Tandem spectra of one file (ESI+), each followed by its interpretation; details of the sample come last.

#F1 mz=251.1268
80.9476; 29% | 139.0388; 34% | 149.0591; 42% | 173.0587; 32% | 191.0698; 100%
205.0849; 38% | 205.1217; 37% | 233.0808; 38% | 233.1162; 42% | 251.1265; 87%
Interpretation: C14H19O4+; most likely C14H18O4 as [M+H]+. No structure assigned. Eluted at 4.8 min.
Structure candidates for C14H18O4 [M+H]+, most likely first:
21% Trolox, Cc1c(C)c2c(c(C)c1O)CCC(C)(C(=O)O)O2
5% CC1Cc2c(c(O)c3c(c2C(C)O)OC(C)C3)O1
74% not listed
Peak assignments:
139.0388: C7H7O3+
149.0591: C9H9O2+
173.0587: C11H9O2+
191.0698: C11H11O3+
205.0849: C12H13O3+
205.1217: C13H17O2+
233.1162: C14H17O3+
251.1265: C14H19O4+ precursor

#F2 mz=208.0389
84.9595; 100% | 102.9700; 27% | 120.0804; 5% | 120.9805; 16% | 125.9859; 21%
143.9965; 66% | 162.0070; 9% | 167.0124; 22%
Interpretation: Not annotated. Eluted at 4.8 min.

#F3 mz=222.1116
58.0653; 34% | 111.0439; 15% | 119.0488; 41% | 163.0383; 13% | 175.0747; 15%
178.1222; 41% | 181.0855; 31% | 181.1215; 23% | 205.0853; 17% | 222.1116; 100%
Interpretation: The ion is C12H16NO3+. Eluted at 4.8 min.
Peak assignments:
111.0439: C6H7O2+
119.0488: C8H7O+
163.0383: C9H7O3+
175.0747: C11H11O2+
178.1222: C11H16NO+
181.0855: C10H13O3+
205.0853: C12H13O3+
222.1116: C12H16NO3+ precursor

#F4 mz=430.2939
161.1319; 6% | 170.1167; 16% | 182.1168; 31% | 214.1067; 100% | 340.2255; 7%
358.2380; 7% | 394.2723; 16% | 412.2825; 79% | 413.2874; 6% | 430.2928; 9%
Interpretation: [M+H]+ of C26H39NO4; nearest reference O=C(c1c(O)c(C(C)CC)n(C)c1O)C1C2C(C)CC(C)CC2C=CC1C1(C)OC1C, or a close isomer. Eluted at 4.9 min.
Peak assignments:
161.1319: C12H17+
170.1167: C9H16NO2+
182.1168: C10H16NO2+
214.1067: C10H16NO4+
340.2255: C22H30NO2+
358.2380: C22H32NO3+
394.2723: C26H36NO2+
412.2825: C26H38NO3+
430.2928: C26H40NO4+ precursor

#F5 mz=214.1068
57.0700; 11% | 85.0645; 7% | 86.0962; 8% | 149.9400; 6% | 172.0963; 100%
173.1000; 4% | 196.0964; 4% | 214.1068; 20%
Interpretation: The ion is C10H16NO4+. Eluted at 4.9 min.
Peak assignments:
57.0700: C4H9+
85.0645: C5H9O+
86.0962: C5H12N+
172.0963: C8H14NO3+
214.1068: C10H16NO4+ precursor

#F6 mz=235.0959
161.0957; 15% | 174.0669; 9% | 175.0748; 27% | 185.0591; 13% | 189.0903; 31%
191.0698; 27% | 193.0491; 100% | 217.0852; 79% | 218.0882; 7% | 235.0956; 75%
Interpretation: C13H15O4+; most likely C13H14O4 as [M+H]+. No structure assigned. Eluted at 4.9 min.
Peak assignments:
161.0957: C11H13O+
175.0748: C11H11O2+
185.0591: C12H9O2+
189.0903: C12H13O2+
191.0698: C11H11O3+
193.0491: C10H9O4+
217.0852: C13H13O3+
235.0956: C13H15O4+ precursor

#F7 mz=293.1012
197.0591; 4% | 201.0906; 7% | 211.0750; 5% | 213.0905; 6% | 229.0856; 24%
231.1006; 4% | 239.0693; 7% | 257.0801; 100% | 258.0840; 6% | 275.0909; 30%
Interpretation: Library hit: Altenuene; C15H16O6; [M+H]+; COc1cc(O)c2c(c1)C1=CC(O)C(O)CC1(C)OC2=O. Belongs to Benzopyrans. Eluted at 4.9 min.
Peak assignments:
197.0591: C13H9O2+
201.0906: C13H13O2+
211.0750: C14H11O2+
213.0905: C14H13O2+
229.0856: C14H13O3+
231.1006: C14H15O3+
239.0693: C15H11O3+
257.0801: C15H13O4+
275.0909: C15H15O5+

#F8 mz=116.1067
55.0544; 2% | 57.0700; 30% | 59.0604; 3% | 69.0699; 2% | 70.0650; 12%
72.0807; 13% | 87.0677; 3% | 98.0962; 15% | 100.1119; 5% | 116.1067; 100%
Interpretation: The ion is C6H14NO+. Eluted at 4.9 min.
Peak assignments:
55.0544: C4H7+
57.0700: C4H9+
69.0699: C5H9+
70.0650: C4H8N+
72.0807: C4H10N+
98.0962: C6H12N+
116.1067: C6H14NO+ precursor

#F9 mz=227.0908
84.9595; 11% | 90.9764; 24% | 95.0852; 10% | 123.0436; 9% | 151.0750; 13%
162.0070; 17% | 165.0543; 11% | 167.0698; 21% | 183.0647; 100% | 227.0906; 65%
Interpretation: C11H15O5+; most likely C11H14O5 as [M+H]+. No structure assigned. Eluted at 5.0 min.
Structure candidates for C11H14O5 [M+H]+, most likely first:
26% pyrenocine B, COc1cc(=O)oc(C)c1C(=O)CC(C)O
4% Cc1c(O)c2c(oc1=O)C(C)(O)C(C)OC2
70% not listed
Peak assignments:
95.0852: C7H11+
123.0436: C7H7O2+
151.0750: C9H11O2+
165.0543: C9H9O3+
167.0698: C9H11O3+
183.0647: C9H11O4+
227.0906: C11H15O5+ precursor

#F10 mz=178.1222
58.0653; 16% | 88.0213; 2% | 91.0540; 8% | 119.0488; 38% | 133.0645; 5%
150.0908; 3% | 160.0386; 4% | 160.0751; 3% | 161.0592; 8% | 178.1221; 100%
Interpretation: The ion is C11H16NO+. Eluted at 5.0 min.
Structure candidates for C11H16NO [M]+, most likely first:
25% (2-formylphenyl)methyl-trimethylazanium, C[N+](C)(C)Cc1ccccc1C=O
4% trimethyl(phenacyl)azanium, C[N+](C)(C)CC(=O)c1ccccc1
3% (3-formylphenyl)methyl-trimethylazanium, C[N+](C)(C)Cc1cccc(C=O)c1
68% not listed
Peak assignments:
58.0653: C3H8N+
91.0540: C7H7+
119.0488: C8H7O+
133.0645: C9H9O+
150.0908: C9H12NO+
178.1221: C11H16NO+ precursor

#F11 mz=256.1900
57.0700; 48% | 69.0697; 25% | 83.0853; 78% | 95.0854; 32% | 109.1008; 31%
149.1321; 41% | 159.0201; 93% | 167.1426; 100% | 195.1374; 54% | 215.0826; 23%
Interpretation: The ion is C14H26NO3+. Eluted at 5.0 min.
Peak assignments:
57.0700: C4H9+
69.0697: C5H9+
83.0853: C6H11+
95.0854: C7H11+
109.1008: C8H13+
149.1321: C11H17+
167.1426: C11H19O+
195.1374: C12H19O2+

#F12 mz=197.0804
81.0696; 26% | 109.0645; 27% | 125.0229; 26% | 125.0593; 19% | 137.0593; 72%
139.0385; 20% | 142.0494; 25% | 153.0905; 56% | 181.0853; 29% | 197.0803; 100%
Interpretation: The ion is C10H13O4+. Eluted at 5.0 min.
Peak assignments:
81.0696: C6H9+
109.0645: C7H9O+
125.0229: C6H5O3+
125.0593: C7H9O2+
137.0593: C8H9O2+
139.0385: C7H7O3+
153.0905: C9H13O2+
197.0803: C10H13O4+ precursor

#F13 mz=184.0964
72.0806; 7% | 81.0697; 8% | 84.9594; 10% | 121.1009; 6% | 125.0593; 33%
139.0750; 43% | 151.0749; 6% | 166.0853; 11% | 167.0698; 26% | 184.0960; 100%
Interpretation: The ion is C9H14NO3+. Eluted at 5.0 min.
Peak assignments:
72.0806: C4H10N+
81.0697: C6H9+
125.0593: C7H9O2+
139.0750: C8H11O2+
166.0853: C9H12NO2+
167.0698: C9H11O3+
184.0960: C9H14NO3+ precursor

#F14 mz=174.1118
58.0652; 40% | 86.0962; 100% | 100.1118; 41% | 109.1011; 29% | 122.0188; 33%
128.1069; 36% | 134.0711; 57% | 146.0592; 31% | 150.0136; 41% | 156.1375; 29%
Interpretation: C8H16NO3+; most likely C8H15NO3 as [M+H]+. No structure assigned. Eluted at 5.0 min.
Structure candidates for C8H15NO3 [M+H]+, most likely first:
18% N-acetyl-l-leucine, CC(=O)NC(CC(C)C)C(=O)O
4% N-Acetyl-allo-isoleucine, CCC(C)C(NC(C)=O)C(=O)O
78% not listed
Peak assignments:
58.0652: C3H8N+
86.0962: C5H12N+
100.1118: C6H14N+
128.1069: C7H14NO+

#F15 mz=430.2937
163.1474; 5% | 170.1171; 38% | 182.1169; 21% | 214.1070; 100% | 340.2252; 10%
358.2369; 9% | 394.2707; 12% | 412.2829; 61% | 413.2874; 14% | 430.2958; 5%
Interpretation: Level 3: C26H39NO4 | [M+H]+ | CCC(C)c1c(O)c(C(=O)C2C3C(C)CC(C)CC3C=CC2C2(C)OC2C)c(O)n1C or isomer. Eluted at 5.1 min.
Peak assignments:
163.1474: C12H19+
170.1171: C9H16NO2+
182.1169: C10H16NO2+
214.1070: C10H16NO4+
340.2252: C22H30NO2+
358.2369: C22H32NO3+
412.2829: C26H38NO3+
430.2958: C26H40NO4+ precursor

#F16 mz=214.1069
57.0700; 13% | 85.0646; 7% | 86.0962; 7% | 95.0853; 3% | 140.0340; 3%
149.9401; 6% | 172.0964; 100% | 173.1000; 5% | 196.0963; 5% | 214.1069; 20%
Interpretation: The ion is C10H16NO4+. Eluted at 5.1 min.
Peak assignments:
57.0700: C4H9+
85.0646: C5H9O+
86.0962: C5H12N+
172.0964: C8H14NO3+
196.0963: C10H14NO3+
214.1069: C10H16NO4+ precursor

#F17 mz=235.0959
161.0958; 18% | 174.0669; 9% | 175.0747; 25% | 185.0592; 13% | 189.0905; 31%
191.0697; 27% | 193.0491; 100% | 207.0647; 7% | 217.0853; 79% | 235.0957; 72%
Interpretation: C13H15O4+; most likely C13H14O4 as [M+H]+. No structure assigned. Eluted at 5.1 min.
Peak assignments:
161.0958: C11H13O+
175.0747: C11H11O2+
185.0592: C12H9O2+
189.0905: C12H13O2+
191.0697: C11H11O3+
193.0491: C10H9O4+
207.0647: C11H11O4+
217.0853: C13H13O3+
235.0957: C13H15O4+ precursor

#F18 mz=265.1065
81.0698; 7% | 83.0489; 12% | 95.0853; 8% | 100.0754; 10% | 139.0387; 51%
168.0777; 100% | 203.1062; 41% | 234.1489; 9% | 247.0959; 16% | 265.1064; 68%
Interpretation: The ion is C14H17O5+. Eluted at 5.1 min.
Peak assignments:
81.0698: C6H9+
83.0489: C5H7O+
95.0853: C7H11+
139.0387: C7H7O3+
168.0777: C9H12O3+•
203.1062: C13H15O2+
247.0959: C14H15O4+
265.1064: C14H17O5+ precursor

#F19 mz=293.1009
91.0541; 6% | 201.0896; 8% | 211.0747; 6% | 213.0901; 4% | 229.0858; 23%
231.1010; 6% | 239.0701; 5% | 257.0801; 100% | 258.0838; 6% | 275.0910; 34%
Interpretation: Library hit: Altenuene; C15H16O6; [M+H]+; COc1cc(O)c2c(c1)C1=CC(O)C(O)CC1(C)OC2=O. Compound class: Organoheterocyclic compounds / Benzopyrans. Eluted at 5.1 min.
Peak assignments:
201.0896: C13H13O2+
211.0747: C14H11O2+
213.0901: C14H13O2+
229.0858: C14H13O3+
231.1010: C14H15O3+
239.0701: C15H11O3+
257.0801: C15H13O4+
275.0910: C15H15O5+

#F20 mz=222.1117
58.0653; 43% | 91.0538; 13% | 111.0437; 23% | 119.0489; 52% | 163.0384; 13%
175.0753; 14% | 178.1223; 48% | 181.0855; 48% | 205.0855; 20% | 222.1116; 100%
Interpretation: The ion is C12H16NO3+. Eluted at 5.1 min.
Peak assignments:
91.0538: C7H7+
111.0437: C6H7O2+
119.0489: C8H7O+
163.0384: C9H7O3+
175.0753: C11H11O2+
178.1223: C11H16NO+
181.0855: C10H13O3+
205.0855: C12H13O3+
222.1116: C12H16NO3+ precursor

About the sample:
MS platform: Q Exactive
Run type: blank
Method: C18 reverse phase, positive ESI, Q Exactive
Project: Chemical and Genetic Fungal Diversity
Repository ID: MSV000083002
